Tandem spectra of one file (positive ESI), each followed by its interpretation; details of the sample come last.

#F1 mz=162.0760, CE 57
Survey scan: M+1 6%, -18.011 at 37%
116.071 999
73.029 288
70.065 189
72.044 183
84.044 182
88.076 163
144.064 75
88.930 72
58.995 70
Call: C6H12NO4+; most likely C6H11NO4 as [M+H]+. No structure assigned. (p = 0.94). Eluted at 678 s.
Peaks: 70.065: C4H8N+ (C2H4O4 lost); 72.044: C3H6NO+ (C3H6O3 lost); 73.029: C3H5O2+ (C3H7NO2 lost); 84.044: C4H6NO+ (C2H6O3 lost); 88.076: C4H10NO+ (C2H2O3 lost); 116.071: C5H10NO2+ (CH2O2 lost)

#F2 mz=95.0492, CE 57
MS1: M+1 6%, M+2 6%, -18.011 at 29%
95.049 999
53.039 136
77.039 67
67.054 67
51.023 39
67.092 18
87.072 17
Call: Composition C6H7O+; not identified further. (p = 1.00). Eluted at 682 s.
Peaks: 51.023: C4H3+ (C2H4O lost); 53.039: C4H5+ (C2H2O lost); 67.054: C5H7+ (CO lost); 77.039: C6H5+ (H2O lost); 95.049: precursor

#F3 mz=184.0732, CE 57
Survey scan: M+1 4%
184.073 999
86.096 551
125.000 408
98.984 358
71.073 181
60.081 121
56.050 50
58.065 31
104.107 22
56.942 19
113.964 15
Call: Composition C5H15NO4P+; not identified further. (p = 1.00). Eluted at 680 s.
Peaks: 56.050: C3H6N+; 58.065: C3H8N+; 60.081: C3H10N+; 86.096: C5H12N+ (H3PO4 lost); 98.984: H4O4P+ (C5H11N lost); 104.107: C5H14NO+ (HPO3 lost); 125.000: C2H6O4P+ (C3H9N lost); 184.073: precursor

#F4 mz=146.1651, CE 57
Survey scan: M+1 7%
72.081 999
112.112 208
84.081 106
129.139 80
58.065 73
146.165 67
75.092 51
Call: [M+H]+ of spermidine (C7H19N3); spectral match. NCCCCNCCCN. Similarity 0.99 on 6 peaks. Eluted at 684 s.
Peaks: 58.065: C3H8N+ (C4H12N2 lost); 72.081: C4H10N+ from *CCCCN; 75.092: C3H11N2+ (C4H9N lost); 129.139: C7H17N2+ (NH3 lost); 146.165: precursor

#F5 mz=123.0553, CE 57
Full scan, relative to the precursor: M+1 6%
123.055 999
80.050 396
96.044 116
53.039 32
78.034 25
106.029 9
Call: Putatively Nicotinamide (C6H6N2O, [M+H]+): N=C(O)c1cccnc1. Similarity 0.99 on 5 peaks. Eluted at 682 s.
Peaks: 53.039: C4H5+ (C2H2N2O lost); 78.034: C5H4N+ (CH3NO lost); 80.050: C5H6N+ (HNCO lost); 96.044: C5H6NO+ (HCN lost); 106.029: C6H4NO+ (NH3 lost); 123.055: precursor

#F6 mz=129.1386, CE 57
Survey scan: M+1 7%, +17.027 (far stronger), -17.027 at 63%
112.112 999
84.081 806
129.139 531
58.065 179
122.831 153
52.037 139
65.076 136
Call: Composition C7H17N2+; not identified further. Class: Organonitrogen compounds. (p = 1.00). Eluted at 681 s.
Candidates for C7H16N2 [M+H]+, with the chance of each: 3-pyrrolidin-1-ylpropan-1-amine, NCCCN1CCCC1, p=0.38; none of these, p=0.62
Peaks: 58.065: C3H8N+ (C4H9N lost); 84.081: C5H10N+ (C2H7N lost); 112.112: C7H14N+ (NH3 lost); 129.139: precursor

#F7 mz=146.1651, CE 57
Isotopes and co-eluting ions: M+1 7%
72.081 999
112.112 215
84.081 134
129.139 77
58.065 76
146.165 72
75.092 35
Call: spermidine, C7H19N3, [M+H]+, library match (level 2). SMILES N(CCCN)CCCCN. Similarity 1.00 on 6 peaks. Eluted at 680 s.
Peaks: 58.065: C3H8N+ (C4H12N2 lost); 72.081: C4H10N+ from *CCCCN; 75.092: C3H11N2+ (C4H9N lost); 129.139: C7H17N2+ (NH3 lost); 146.165: precursor

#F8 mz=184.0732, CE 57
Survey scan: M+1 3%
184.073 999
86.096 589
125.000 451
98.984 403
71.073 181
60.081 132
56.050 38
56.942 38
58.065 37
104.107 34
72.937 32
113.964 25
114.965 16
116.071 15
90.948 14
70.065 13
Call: Composition C5H15NO4P+; not identified further. (p = 1.00). Eluted at 685 s.
Peaks: 56.050: C3H6N+; 58.065: C3H8N+; 60.081: C3H10N+; 86.096: C5H12N+ (H3PO4 lost); 98.984: H4O4P+ (C5H11N lost); 104.107: C5H14NO+ (HPO3 lost); 125.000: C2H6O4P+ (C3H9N lost); 184.073: precursor

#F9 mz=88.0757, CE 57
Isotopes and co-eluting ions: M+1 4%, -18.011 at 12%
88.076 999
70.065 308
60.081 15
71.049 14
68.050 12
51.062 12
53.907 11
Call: Composition C4H10NO+; not identified further. (p = 1.00). Eluted at 680 s.
Peaks: 60.081: C3H10N+ (CO lost); 70.065: C4H8N+ (H2O lost); 71.049: C4H7O+ (NH3 lost); 88.076: precursor

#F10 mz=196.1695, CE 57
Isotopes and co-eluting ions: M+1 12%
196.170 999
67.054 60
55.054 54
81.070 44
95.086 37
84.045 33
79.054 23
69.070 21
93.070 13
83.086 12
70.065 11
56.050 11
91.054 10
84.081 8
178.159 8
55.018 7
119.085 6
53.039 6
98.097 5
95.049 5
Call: C12H22NO+; most likely C12H21NO as [M+H]+. No structure assigned. (p = 0.75). Eluted at 681 s.
Candidates for C12H21NO [M+H]+, with the chance of each: 5-[(E)-oct-1-enyl]pyrrolidin-2-one, CCCCCCC=CC1CCC(=O)N1, p=0.17; none of these, p=0.83
Peaks: 53.039: C4H5+; 55.018: C3H3O+; 55.054: C4H7+; 56.050: C3H6N+; 67.054: C5H7+; 69.070: C5H9+; 70.065: C4H8N+; 79.054: C6H7+; 81.070: C6H9+; 83.086: C6H11+; 84.045: C4H6NO+; 84.081: C5H10N+; 91.054: C7H7+; 93.070: C7H9+; 95.049: C6H7O+; 95.086: C7H11+; 98.097: C6H12N+ (C6H10O lost); 119.085: C9H11+ (C3H11NO lost); 178.159: C12H20N+ (H2O lost); 196.170: precursor

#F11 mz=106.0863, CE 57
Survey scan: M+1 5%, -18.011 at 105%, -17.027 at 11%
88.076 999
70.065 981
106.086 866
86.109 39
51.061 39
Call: Composition C4H12NO2+; not identified further. (p = 1.00). Eluted at 680 s.
Candidates for C4H11NO2 [M+H]+, with the chance of each: Diethanolamine, OCCNCCO, p=0.06; 1-amino-2-methylpropane-1,2-diol, CC(C)(O)C(N)O, p=0.06; 1-[hydroxy(methyl)amino]propan-2-ol, CC(O)CN(C)O, p=0.06; 1-aminobutane-1,3-diol, CC(O)CC(N)O, p=0.04; none of these, p=0.78
Peaks: 70.065: C4H8N+ (2 H2O lost); 88.076: C4H10NO+ (H2O lost); 106.086: precursor

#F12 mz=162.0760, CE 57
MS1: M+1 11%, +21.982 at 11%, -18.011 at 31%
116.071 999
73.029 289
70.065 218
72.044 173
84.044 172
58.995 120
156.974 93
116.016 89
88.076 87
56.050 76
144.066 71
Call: C6H12NO4+; most likely C6H11NO4 as [M+H]+. No structure assigned. (p = 0.95). Eluted at 683 s.
Peaks: 56.050: C3H6N+; 70.065: C4H8N+ (C2H4O4 lost); 72.044: C3H6NO+ (C3H6O3 lost); 73.029: C3H5O2+ (C3H7NO2 lost); 84.044: C4H6NO+ (C2H6O3 lost); 88.076: C4H10NO+ (C2H2O3 lost); 116.071: C5H10NO2+ (CH2O2 lost); 144.066: C6H10NO3+ (H2O lost)

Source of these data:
Organism or sample type: Homo sapiens; Rickettsia parkeri
MS platform: Thermo Q Exactive HF hybrid Orbitrap
Sample: treatment: Rickettsia parkeri infection; material: A549 cells; strain: A549; time: 4 days; genotype: Rickettsia parkeri & human
Data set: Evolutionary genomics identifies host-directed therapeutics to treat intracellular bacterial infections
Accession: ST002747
